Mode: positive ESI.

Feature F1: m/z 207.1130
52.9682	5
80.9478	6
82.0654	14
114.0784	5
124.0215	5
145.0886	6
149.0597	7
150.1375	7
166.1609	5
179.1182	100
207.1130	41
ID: Assigned ions: 179.1182 C10H15N2O+, 149.0597 C9H9O2+, 82.0654 C5H8N+. Composition C11H15N2O2+; not identified further. (p = 0.98). It comes off at 137 s.

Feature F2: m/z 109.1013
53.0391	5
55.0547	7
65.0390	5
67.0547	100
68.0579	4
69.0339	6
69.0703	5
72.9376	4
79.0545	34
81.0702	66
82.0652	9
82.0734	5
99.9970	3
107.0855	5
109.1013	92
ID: Peaks explained: 81.0702 C6H9+, 67.0547 C5H7+. Composition C8H13+; not identified further. (p = 1.00). It comes off at 139 s.

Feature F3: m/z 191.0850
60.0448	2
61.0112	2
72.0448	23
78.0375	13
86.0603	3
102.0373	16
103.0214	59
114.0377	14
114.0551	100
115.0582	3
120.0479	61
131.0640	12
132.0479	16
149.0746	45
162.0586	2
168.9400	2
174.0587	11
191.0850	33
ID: Assigned ions: 120.0479 C4H10NOS+, 114.0551 C5H8NO2+. Likely formula C7H14N2O2S ([M+H]+, ion C7H15N2O2S+). Class: Carboxylic acids and derivatives. (p = 0.90). It comes off at 148 s.
Candidates for C7H14N2O2S [M+H]+, with the chance of each: S-[2-(3-aminopropanoylamino)ethyl] ethanethioate, CC(=O)SCCNC(=O)CCN 0.38 | CC(=O)NCCC(=O)SCCN (in silico) 0.04 | something else 0.58

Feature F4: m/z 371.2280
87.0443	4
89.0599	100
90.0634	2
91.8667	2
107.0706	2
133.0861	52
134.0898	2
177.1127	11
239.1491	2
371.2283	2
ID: Main product ions: 133.0861 C6H13O3+, 89.0599 C4H9O2+. Composition C16H35O9+; not identified further. (p = 0.99). It comes off at 149 s.

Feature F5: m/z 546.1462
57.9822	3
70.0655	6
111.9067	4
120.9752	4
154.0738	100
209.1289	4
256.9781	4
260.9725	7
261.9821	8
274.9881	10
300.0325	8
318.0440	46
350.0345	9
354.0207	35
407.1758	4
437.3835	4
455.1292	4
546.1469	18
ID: Unknown. It comes off at 159 s.

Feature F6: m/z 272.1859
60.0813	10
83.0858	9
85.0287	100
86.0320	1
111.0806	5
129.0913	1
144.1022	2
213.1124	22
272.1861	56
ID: Fragment formulas: 213.1124 C11H17O4+, 111.0806 C7H11O+, 85.0287 C4H5O2+, 83.0858 C6H11+, 60.0813 C3H10N+. Fragments are those of a acylcarnitine. Mass fits CAR 7:1, C14H25NO4, as [M+H]+. Double-bond position and branching are not determined. It comes off at 165 s.

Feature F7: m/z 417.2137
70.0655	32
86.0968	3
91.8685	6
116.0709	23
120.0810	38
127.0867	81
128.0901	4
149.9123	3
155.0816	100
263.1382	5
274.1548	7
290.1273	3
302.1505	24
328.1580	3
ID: Fragments: 155.0816 C7H11N2O2+, 127.0867 C6H11N2O+. Likely formula C21H28N4O5 ([M+H]+, ion C21H29N4O5+). Class: Polypeptides. (p = 1.00). It comes off at 165 s.
Candidates for C21H28N4O5 [M+H]+, with the chance of each: NCC(=O)N1CCCC1C(=O)NC(Cc1ccccc1)C(=O)N1CCCC1C(=O)O (in silico) 0.21 | something else 0.79

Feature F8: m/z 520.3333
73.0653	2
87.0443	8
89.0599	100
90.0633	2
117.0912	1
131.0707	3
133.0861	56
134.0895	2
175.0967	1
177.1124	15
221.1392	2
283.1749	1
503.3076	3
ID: Fragments: 177.1124 C8H17O4+, 133.0861 C6H13O3+, 89.0599 C4H9O2+. undecaethylene glycol, C22H46O12, [M+NH4]+, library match (level 2). SMILES OCCOCCOCCOCCOCCOCCOCCOCCOCCOCCOCCO. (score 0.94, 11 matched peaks). It comes off at 173 s.

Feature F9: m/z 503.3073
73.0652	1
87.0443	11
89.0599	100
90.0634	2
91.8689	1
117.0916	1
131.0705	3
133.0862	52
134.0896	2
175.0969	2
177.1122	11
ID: Assigned ions: 177.1122 C8H17O4+, 133.0862 C6H13O3+, 89.0599 C4H9O2+, 87.0443 C4H7O2+. Putatively undecaethylene glycol (C22H46O12, [M+H]+): OCCOCCOCCOCCOCCOCCOCCOCCOCCOCCOCCO. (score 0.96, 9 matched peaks). It comes off at 173 s.

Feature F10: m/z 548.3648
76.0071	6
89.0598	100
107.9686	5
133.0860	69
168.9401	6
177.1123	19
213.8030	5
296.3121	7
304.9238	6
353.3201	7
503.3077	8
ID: Main product ions: 177.1123 C8H17O4+, 133.0860 C6H13O3+, 89.0598 C4H9O2+. Likely formula C24H50O12 ([M+NH4]+, ion C24H54NO12+). (p = 0.91). It comes off at 173 s.
Candidates for C24H50O12 [M+NH4]+, with the chance of each: CCOCCOCCOCCOCCOCCOCCOCCOCCOCCOCCOCCO (in silico) 0.13 | something else 0.87

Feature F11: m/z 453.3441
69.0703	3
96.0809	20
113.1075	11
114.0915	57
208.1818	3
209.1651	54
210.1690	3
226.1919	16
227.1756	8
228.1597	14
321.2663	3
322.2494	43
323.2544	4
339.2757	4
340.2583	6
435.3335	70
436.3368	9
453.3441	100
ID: Fragments: 435.3335 C24H43N4O3+, 114.0915 C6H12NO+. Composition C24H45N4O4+; not identified further. (p = 0.99). It comes off at 173 s.

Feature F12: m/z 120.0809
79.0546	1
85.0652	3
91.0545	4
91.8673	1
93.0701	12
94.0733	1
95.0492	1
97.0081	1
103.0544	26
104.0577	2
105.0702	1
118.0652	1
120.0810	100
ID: Fragments: 103.0544 C8H7+, 93.0701 C7H9+. Composition C8H10N+; not identified further. (p = 1.00). It comes off at 174 s.

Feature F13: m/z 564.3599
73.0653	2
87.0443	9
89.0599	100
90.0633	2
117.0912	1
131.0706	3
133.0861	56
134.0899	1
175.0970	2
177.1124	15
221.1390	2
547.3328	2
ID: Main product ions: 221.1390 C10H21O5+, 177.1124 C8H17O4+, 133.0861 C6H13O3+, 131.0706 C6H11O3+, 89.0599 C4H9O2+, 87.0443 C4H7O2+. C24H50O13, seen as [M+NH4]+. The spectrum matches dodecaethylene glycol, OCCOCCOCCOCCOCCOCCOCCOCCOCCOCCOCCOCCO (MSI level 2). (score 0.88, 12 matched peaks). It comes off at 178 s.

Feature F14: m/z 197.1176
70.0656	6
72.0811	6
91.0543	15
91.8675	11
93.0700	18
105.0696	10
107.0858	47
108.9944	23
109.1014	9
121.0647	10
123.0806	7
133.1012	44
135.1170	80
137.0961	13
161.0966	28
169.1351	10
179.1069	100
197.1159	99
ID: Losses: H2O (water) to 179.1069, H4O2 (two waters) to 161.0966. Loliolide, C11H16O3, [M+H]+, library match (level 2). SMILES CC1(C)CC(O)CC2(C)OC(=O)C=C12. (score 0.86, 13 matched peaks). It comes off at 179 s.

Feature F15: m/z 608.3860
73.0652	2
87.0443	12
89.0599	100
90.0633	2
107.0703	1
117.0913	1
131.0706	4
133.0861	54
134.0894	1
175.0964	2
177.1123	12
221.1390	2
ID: Assigned ions: 177.1123 C8H17O4+, 133.0861 C6H13O3+, 89.0599 C4H9O2+. Tentative: HO-PEG13-OH (C26H54O14, [M+NH4]+), C(COCCOCCOCCOCCOCCOCCOCCOCCO)OCCOCCOCCOCCO, or a close isomer. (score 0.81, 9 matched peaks). It comes off at 184 s.

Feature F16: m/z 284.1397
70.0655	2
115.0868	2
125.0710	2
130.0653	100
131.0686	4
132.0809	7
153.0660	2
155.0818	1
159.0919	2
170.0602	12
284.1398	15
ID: Marker ions: 159.0919 tryptophan immonium, 130.0653 indolylmethyl (quinolinium). Level 2: cyclo(L-Trp-L-Pro) | C16H17N3O2 | [M+H]+ | O=C1NC(Cc2c[nH]c3ccccc23)C(=O)N2CCCC12. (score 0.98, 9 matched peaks). It comes off at 184 s.

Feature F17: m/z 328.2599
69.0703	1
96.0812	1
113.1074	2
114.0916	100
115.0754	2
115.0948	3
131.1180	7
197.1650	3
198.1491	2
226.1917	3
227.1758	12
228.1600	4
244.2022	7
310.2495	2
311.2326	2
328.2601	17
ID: Fragments: 227.1758 C12H23N2O2+, 114.0916 C6H12NO+. Likely formula C17H33N3O3 ([M+H]+, ion C17H34N3O3+). (p = 0.93). It comes off at 185 s.
Candidates for C17H33N3O3 [M+H]+, with the chance of each: CCCCC(=O)NCCCCCC(=O)NCCCCCC(N)=O (in silico) 0.15 | something else 0.85

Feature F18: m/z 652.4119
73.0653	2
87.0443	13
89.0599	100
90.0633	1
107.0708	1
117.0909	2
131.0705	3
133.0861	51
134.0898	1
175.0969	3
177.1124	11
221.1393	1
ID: Assigned ions: 133.0861 C6H13O3+, 89.0599 C4H9O2+. [M+NH4]+ of C28H58O15. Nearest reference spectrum HO-PEG14-OH, OCCOCCOCCOCCOCCOCCOCCOCCOCCOCCOCCOCCOCCOCCO; the fit is partial, so an isomer is as likely. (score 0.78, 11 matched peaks). It comes off at 188 s.

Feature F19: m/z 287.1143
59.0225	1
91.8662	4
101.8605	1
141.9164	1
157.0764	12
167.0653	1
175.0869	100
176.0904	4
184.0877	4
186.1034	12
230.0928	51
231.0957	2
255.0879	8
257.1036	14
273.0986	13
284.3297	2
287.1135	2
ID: Fragment formulas: 273.0986 C13H13N4O3+, 257.1036 C13H13N4O2+, 230.0928 C12H12N3O2+, 175.0869 C10H11N2O+. Likely formula C14H14N4O3 ([M+H]+, ion C14H15N4O3+). (p = 0.96). It comes off at 194 s.
Candidates for C14H14N4O3 [M+H]+, with the chance of each: 10-(methoxymethyl)-7,8-dimethylbenzo[g]pteridine-2,4-dione, COCn1c2nc(=O)[nH]c(=O)c-2nc2cc(C)c(C)cc21 0.32 | 10-(2-hydroxyethyl)-7,8-dimethylbenzo[g]pteridine-2,4-dione, Cc1cc2nc3c(=O)[nH]c(=O)nc-3n(CCO)c2cc1C 0.08 | COCn1c(=O)nc(O)c2nc3cc(C)c(C)cc3nc21 (in silico) 0.04 | Cc1cc2c(cc1C)[n+]([O-])c1c(=O)n(C)c(=O)nc-1n2C 0.03 | something else 0.53

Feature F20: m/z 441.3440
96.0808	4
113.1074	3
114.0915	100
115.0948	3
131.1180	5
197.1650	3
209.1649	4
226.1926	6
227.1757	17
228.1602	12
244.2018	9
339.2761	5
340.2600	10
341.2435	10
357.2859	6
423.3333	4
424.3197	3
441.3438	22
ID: Assigned ions: 228.1602 C12H22NO3+, 227.1757 C12H23N2O2+, 114.0915 C6H12NO+. Best ion formula, uncertain: C23H45N4O4+. (p = 0.68). It comes off at 201 s.

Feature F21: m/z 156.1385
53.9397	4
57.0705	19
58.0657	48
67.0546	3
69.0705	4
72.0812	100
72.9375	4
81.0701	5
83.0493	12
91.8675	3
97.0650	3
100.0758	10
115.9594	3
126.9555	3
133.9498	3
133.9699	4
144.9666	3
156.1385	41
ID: Assigned ions: 72.0812 C4H10N+, 58.0657 C3H8N+, 57.0705 C4H9+. Composition C9H18NO+; not identified further. (p = 1.00). It comes off at 204 s.

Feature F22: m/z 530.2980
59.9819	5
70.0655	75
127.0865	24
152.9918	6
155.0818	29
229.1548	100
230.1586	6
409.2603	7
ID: Peaks explained: 229.1548 C11H21N2O3+, 155.0818 C7H11N2O2+, 70.0655 C4H8N+. Likely formula C27H39N5O6 ([M+H]+, ion C27H40N5O6+). (p = 0.96). It comes off at 205 s.
Candidates for C27H39N5O6 [M+H]+, with the chance of each: CCC(C)C(NC(=O)C1CCCN1C(=O)C(Cc1ccccc1)NC(=O)C1CCCN1C(=O)CN)C(=O)O 0.49 | CC(C)CC(NC(=O)C1CCCN1C(=O)C(Cc1ccccc1)NC(=O)C1CCCN1C(=O)CN)C(=O)O 0.21 | something else 0.30

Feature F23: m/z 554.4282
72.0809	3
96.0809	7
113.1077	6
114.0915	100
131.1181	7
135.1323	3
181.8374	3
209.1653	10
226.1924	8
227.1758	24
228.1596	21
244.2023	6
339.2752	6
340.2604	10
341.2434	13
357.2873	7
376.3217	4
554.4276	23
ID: Fragment formulas: 341.2434 C18H33N2O4+, 340.2604 C18H34N3O3+, 228.1596 C12H22NO3+, 227.1758 C12H23N2O2+, 209.1653 C12H21N2O+, 114.0915 C6H12NO+. Likely formula C29H55N5O5 ([M+H]+, ion C29H56N5O5+). (p = 0.96). It comes off at 211 s.

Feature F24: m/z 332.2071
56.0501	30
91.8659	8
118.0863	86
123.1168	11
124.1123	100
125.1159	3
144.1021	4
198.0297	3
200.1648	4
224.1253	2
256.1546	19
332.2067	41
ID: Assigned ions: 124.1123 C8H14N+, 118.0863 C5H12NO2+, 56.0501 C3H6N+. Best ion formula, uncertain: C16H30NO6+. (p = 0.84). It comes off at 226 s.

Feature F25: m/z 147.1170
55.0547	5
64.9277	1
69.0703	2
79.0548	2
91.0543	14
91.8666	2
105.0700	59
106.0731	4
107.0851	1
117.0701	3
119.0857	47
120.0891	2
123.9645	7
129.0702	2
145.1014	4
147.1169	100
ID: Fragments: 119.0857 C9H11+, 117.0701 C9H9+, 105.0700 C8H9+, 91.0543 C7H7+, 55.0547 C4H7+. Composition C11H15+; not identified further. (p = 1.00). It comes off at 228 s.

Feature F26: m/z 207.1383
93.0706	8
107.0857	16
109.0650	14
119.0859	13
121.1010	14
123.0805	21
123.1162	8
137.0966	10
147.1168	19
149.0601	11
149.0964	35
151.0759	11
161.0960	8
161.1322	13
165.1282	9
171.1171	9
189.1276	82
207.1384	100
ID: Fragment formulas: 189.1276 C13H17O+, 149.0964 C10H13O+, 147.1168 C11H15+, 123.0805 C8H11O+, 121.1010 C9H13+, 107.0857 C8H11+. Composition C13H19O2+; not identified further. (p = 1.00). It comes off at 228 s.

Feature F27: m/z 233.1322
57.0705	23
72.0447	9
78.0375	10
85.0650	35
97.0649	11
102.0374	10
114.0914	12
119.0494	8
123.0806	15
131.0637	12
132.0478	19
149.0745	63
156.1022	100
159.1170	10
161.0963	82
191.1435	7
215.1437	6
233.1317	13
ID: Fragments: 156.1022 C8H14NO2+, 149.0745 C5H13N2OS+, 85.0650 C5H9O+, 57.0705 C4H9+. Likely formula C10H20N2O2S ([M+H]+, ion C10H21N2O2S+). (p = 0.91). It comes off at 229 s.
Candidates for C10H20N2O2S [M+H]+, with the chance of each: CCC(C)C(=O)NCCC(=O)NCCS (in silico) 0.15 | something else 0.85

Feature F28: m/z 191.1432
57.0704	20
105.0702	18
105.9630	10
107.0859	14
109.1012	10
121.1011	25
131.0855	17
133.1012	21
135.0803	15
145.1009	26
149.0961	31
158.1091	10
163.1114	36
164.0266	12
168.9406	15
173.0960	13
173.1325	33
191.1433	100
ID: Assigned ions: 173.1325 C13H17+, 163.1114 C11H15O+, 149.0961 C10H13O+. Composition C13H19O+; not identified further. (p = 1.00). It comes off at 231 s.
Candidates for C13H18O [M+H]+, with the chance of each: 4-[(E)-but-2-enylidene]-3,5,5-trimethylcyclohex-2-en-1-one, CC=CC=C1C(C)=CC(=O)CC1(C)C 0.15 | something else 0.85

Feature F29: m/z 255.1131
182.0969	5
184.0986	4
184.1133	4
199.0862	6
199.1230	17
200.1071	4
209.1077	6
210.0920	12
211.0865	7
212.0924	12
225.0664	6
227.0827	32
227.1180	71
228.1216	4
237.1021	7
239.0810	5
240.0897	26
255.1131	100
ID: Main product ions: 227.1180 C14H15N2O+, 227.0827 C13H11N2O2+, 210.0920 C14H12NO+, 199.1230 C13H15N2+. Likely formula C15H14N2O2 ([M+H]+, ion C15H15N2O2+). (p = 0.91). It comes off at 232 s.

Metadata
Organism: Pseudomonas psychrophila
Acquired on: Q Exactive
Preparation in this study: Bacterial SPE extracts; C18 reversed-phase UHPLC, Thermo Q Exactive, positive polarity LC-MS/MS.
Treatment: 3 mM iron added
Dose: 3 mM
Method: C18 RP, positive, Q Exactive
Title: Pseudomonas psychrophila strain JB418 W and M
Tags: bacteria, cheese culture
Repository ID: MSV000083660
